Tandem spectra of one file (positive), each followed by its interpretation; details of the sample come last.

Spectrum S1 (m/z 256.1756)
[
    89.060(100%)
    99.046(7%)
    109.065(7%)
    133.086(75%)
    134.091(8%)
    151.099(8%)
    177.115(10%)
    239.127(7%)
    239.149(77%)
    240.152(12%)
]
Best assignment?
Composition C10H26NO6+; not identified further. This ion alone may not settle the call. (p = 0.98). Observed at 59 s.
Assigned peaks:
  89.060 = C4H9O2+
  109.065 = C7H9O+
  133.086 = C6H13O3+
  239.149 = C10H23O6+ (NH3 lost)

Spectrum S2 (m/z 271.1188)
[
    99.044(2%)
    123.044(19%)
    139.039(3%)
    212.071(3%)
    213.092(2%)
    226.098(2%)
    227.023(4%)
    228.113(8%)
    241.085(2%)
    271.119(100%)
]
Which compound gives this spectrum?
Formula C14H14N4O2 ([M+H]+), rings plus double bonds: 10. No structure assigned. Observed at 101 s.
Assigned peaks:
  99.044 = C5H7O2+
  123.044 = C7H7O2+
  212.071 = C13H10NO2+ (CH5N3 lost)
  226.098 = C13H12N3O+ (CH3NO lost)
  228.113 = C13H14N3O+ (HNCO lost)
  271.119 = C14H15N4O2+ precursor

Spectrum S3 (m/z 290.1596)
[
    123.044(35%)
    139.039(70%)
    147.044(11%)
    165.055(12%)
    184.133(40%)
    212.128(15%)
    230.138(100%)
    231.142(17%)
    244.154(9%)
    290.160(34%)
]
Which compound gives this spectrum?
Ion C13H24NO6+, likely [M+H]+ of C13H23NO6; structure open. Likely class: Carboxylic acids and derivatives. (p = 0.96). Observed at 118 s.
Assigned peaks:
  123.044 = C7H7O2+
  139.039 = C7H7O3+
  147.044 = C9H7O2+
  184.133 = C10H18NO2+
  212.128 = C11H18NO3+ (C2H6O3 lost)
  230.138 = C11H20NO4+ (C2H4O2 lost)
  244.154 = C12H22NO4+ (CH2O2 lost)
  290.160 = C13H24NO6+ precursor

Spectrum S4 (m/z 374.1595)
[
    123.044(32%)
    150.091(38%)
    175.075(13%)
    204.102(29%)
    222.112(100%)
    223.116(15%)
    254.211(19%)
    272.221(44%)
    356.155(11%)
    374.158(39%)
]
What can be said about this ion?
Ion C20H24NO6+, likely [M+H]+ of C20H23NO6; structure open. (p = 0.91). Observed at 126 s.
Assigned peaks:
  123.044 = C7H7O2+
  150.091 = C9H12NO+
  175.075 = C11H11O2+
  204.102 = C12H14NO2+
  222.112 = C12H16NO3+
  374.158 = C20H24NO6+ precursor

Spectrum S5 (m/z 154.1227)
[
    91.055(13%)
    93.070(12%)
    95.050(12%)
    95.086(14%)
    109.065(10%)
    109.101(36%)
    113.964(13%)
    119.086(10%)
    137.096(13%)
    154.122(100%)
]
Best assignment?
Composition C9H16NO+; not identified further. (p = 0.99). Observed at 136 s.
Assigned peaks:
  91.055 = C7H7+ (C2H9NO lost)
  93.070 = C7H9+ (C2H7NO lost)
  95.050 = C6H7O+ (C3H9N lost)
  95.086 = C7H11+ (C2H5NO lost)
  109.065 = C7H9O+ (C2H7N lost)
  109.101 = C8H13+ (CH3NO lost)
  119.086 = C9H11+ (H2O + NH3 lost)
  137.096 = C9H13O+ (NH3 lost)
  154.122 = C9H16NO+ precursor

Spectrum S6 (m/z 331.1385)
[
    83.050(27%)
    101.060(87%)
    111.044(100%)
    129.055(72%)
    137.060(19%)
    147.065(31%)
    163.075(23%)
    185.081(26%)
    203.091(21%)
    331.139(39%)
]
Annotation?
Ion C15H23O8+, likely [M+H]+ of C15H22O8; structure open. (p = 0.75). Observed at 156 s.
Assigned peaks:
  83.050 = C5H7O+
  101.060 = C5H9O2+
  111.044 = C6H7O2+
  129.055 = C6H9O3+
  137.060 = C8H9O2+
  147.065 = C6H11O4+
  163.075 = C10H11O2+
  185.081 = C9H13O4+
  203.091 = C9H15O5+
  331.139 = C15H23O8+ precursor

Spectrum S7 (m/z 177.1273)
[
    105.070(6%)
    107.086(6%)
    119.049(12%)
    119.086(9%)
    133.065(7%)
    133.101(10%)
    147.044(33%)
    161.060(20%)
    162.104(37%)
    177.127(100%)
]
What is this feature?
Composition C12H17O+; not identified further. (p = 1.00). Observed at 163 s.
Assigned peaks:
  105.070 = C8H9+ (C4H8O lost)
  107.086 = C8H11+ (C4H6O lost)
  119.049 = C8H7O+ (C4H10 lost)
  119.086 = C9H11+ (C3H6O lost)
  133.065 = C9H9O+ (C3H8 lost)
  133.101 = C10H13+ (C2H4O lost)
  162.104 = C11H14O+•
  177.127 = C12H17O+ precursor

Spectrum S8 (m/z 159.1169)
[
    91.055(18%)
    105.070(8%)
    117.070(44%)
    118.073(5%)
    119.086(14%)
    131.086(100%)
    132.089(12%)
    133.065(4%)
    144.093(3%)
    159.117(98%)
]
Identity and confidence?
Composition C12H15+; not identified further. Possibly formed in the source. (p = 1.00). Observed at 168 s.
Assigned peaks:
  91.055 = C7H7+ (C5H8 lost)
  105.070 = C8H9+ (C4H6 lost)
  117.070 = C9H9+ (C3H6 lost)
  119.086 = C9H11+ (C3H4 lost)
  131.086 = C10H11+ (C2H4 lost)
  159.117 = C12H15+ precursor

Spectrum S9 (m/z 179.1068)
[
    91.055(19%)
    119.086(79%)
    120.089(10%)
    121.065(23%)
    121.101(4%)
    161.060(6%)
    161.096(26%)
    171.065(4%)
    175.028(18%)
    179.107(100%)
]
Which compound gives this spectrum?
Composition C11H15O2+; not identified further. (p = 1.00). Observed at 171 s.
Assigned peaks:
  91.055 = C7H7+ (C4H8O2 lost)
  119.086 = C9H11+ (C2H4O2 lost)
  121.065 = C8H9O+ (C3H6O lost)
  121.101 = C9H13+ (C2H2O2 lost)
  161.096 = C11H13O+ (H2O lost)
  179.107 = C11H15O2+ precursor

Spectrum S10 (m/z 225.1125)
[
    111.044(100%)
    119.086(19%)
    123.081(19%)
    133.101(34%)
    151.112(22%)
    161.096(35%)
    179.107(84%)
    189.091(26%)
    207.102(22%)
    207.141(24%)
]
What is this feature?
Ion C12H17O4+, likely [M+H]+ of C12H16O4; structure open. (p = 0.92). Observed at 178 s.
Assigned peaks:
  111.044 = C6H7O2+
  119.086 = C9H11+
  133.101 = C10H13+ (C2H4O4 lost)
  151.112 = C10H15O+ (C2H2O3 lost)
  161.096 = C11H13O+ (CH2O2 + H2O lost)
  179.107 = C11H15O2+ (CH2O2 lost)
  189.091 = C12H13O2+ (2 H2O lost)
  207.102 = C12H15O3+ (H2O lost)

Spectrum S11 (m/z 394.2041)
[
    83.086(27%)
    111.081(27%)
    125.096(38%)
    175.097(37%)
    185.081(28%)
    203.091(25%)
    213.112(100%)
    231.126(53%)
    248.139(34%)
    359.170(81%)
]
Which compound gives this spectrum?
Composition C17H32NO9+; not identified further. (p = 0.98). Observed at 188 s.
Assigned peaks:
  83.086 = C6H11+
  111.081 = C7H11O+
  175.097 = C8H15O4+
  185.081 = C9H13O4+
  203.091 = C9H15O5+
  213.112 = C11H17O4+
  231.126 = C14H17NO2+•
  359.170 = C17H27O8+ (H2O + NH3 lost)

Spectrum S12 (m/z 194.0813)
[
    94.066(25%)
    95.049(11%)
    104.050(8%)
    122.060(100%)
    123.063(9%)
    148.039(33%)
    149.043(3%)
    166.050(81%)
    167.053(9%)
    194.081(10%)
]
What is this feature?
Ion C10H12NO3+, likely [M+H]+ of C10H11NO3; structure open. Likely class: Benzene and substituted derivatives. (p = 0.91). Observed at 193 s.
Assigned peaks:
  94.066 = C6H8N+
  95.049 = C6H7O+ (C4H5NO2 lost)
  104.050 = C7H6N+ (C3H6O3 lost)
  122.060 = C7H8NO+ (C3H4O2 lost)
  148.039 = C8H6NO2+ (C2H6O lost)
  166.050 = C8H8NO3+ (C2H4 lost)
  194.081 = C10H12NO3+ precursor

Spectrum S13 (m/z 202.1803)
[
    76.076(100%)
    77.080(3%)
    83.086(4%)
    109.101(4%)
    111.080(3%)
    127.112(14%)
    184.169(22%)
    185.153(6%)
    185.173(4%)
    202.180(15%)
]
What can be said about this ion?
Level 3: related to the [M+H]+ ion of Lauric isopropanolamide, CCCCCCCCCCCC(=O)NCC(C)O, with -C4H8 (-56.0626 Da). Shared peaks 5, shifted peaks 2. That gives C11H23NO2 ([M+H]+). Suggests C4H8 fewer (shorter chain). Treat the relationship as a lead only. Observed at 213 s.
Assigned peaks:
  76.076 = C3H10NO+
  83.086 = C6H11+
  109.101 = C8H13+ (C3H11NO2 lost)
  127.112 = C8H15O+ (C3H9NO lost)
  184.169 = C11H22NO+ (H2O lost)
  185.153 = C11H21O2+ (NH3 lost)
  202.180 = C11H24NO2+ precursor

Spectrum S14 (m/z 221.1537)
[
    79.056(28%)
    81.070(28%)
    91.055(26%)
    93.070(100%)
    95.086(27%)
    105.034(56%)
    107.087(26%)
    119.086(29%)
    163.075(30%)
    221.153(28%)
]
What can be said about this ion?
Composition C14H21O2+; not identified further. (p = 1.00). Observed at 228 s.
Assigned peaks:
  81.070 = C6H9+
  91.055 = C7H7+
  93.070 = C7H9+
  95.086 = C7H11+
  105.034 = C7H5O+
  119.086 = C9H11+
  163.075 = C10H11O2+ (C4H10 lost)
  221.153 = C14H21O2+ precursor

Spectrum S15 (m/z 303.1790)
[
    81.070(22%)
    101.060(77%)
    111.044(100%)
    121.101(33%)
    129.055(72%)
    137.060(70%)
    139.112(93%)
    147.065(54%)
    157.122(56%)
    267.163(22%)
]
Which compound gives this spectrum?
Composition C15H27O6+; not identified further. (p = 1.00). Observed at 239 s.
Assigned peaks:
  81.070 = C6H9+
  101.060 = C5H9O2+
  111.044 = C6H7O2+
  121.101 = C9H13+
  129.055 = C6H9O3+
  137.060 = C8H9O2+
  139.112 = C9H15O+
  147.065 = C6H11O4+
  157.122 = C9H17O2+

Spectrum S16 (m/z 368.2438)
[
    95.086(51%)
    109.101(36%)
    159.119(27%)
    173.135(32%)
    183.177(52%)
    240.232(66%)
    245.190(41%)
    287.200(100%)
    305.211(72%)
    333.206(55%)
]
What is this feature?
Composition C20H34NO5+; not identified further. (p = 0.93). Observed at 257 s.
Assigned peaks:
  95.086 = C7H11+
  109.101 = C8H13+
  240.232 = C15H30NO+
  245.190 = C17H25O+
  287.200 = C19H27O2+ (CH7NO3 lost)
  305.211 = C19H29O3+ (CH5NO2 lost)
  333.206 = C20H29O4+ (H2O + NH3 lost)

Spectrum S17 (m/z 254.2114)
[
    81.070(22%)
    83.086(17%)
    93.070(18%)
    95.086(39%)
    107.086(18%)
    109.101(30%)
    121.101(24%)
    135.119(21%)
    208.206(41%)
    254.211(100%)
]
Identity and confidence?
Composition C15H28NO2+; not identified further. (p = 0.99). Observed at 264 s.
Assigned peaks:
  81.070 = C6H9+
  83.086 = C6H11+
  93.070 = C7H9+
  95.086 = C7H11+
  107.086 = C8H11+
  109.101 = C8H13+
  121.101 = C9H13+
  208.206 = C14H26N+ (CH2O2 lost)
  254.211 = C15H28NO2+ precursor

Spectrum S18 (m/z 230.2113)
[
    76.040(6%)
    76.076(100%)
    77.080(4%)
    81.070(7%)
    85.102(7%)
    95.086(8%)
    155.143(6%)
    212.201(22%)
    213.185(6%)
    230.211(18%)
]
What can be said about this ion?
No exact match. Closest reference: a known compound, CCCCCCCCCCCCCCCC(=O)NCC(C)O ([M+H]+ 314.3054), shifted by -84.0939 (-C6H12). 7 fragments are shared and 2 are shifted. So [M+H]+ of C13H27NO2. Likely change: C6H12 fewer (shorter chain). Treat the relationship as a lead only. Observed at 266 s.
Assigned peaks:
  76.076 = C3H10NO+
  81.070 = C6H9+
  85.102 = C6H13+
  95.086 = C7H11+
  212.201 = C13H26NO+ (H2O lost)
  230.211 = C13H28NO2+ precursor

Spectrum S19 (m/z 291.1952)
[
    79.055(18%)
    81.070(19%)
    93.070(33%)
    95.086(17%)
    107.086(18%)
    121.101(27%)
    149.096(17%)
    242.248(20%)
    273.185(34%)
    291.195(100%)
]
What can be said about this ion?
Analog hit: FA 18:2;O3 | [M+H-2H2O]+ | delta -2.0157 | -H2. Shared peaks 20, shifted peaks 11. Ion formula C18H27O3+. The scaffold is a hypothesis. Observed at 269 s.
Assigned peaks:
  79.055 = C6H7+
  81.070 = C6H9+
  93.070 = C7H9+
  95.086 = C7H11+
  107.086 = C8H11+
  121.101 = C9H13+
  149.096 = C10H13O+
  273.185 = C18H25O2+ (H2O lost)
  291.195 = C18H27O3+ precursor

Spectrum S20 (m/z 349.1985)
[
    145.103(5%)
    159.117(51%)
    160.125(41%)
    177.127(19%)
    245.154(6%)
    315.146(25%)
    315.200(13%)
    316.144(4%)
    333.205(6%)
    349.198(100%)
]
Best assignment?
Ion C18H30NaO5+, likely [M+Na]+ of C18H30O5; structure open. (p = 0.97). Observed at 271 s.
Assigned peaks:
  159.117 = C12H15+
  160.125 = C12H16+•
  177.127 = C12H17O+
  245.154 = C16H21O2+
  349.198 = C18H30NaO5+ precursor

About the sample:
Listed for the study as a whole: Homo sapiens, environmental samples
Instrument: Orbitrap (Q-Exactive)
Preparation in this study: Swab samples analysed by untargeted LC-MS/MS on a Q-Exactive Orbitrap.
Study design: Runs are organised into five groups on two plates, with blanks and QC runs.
Material: swab
Repository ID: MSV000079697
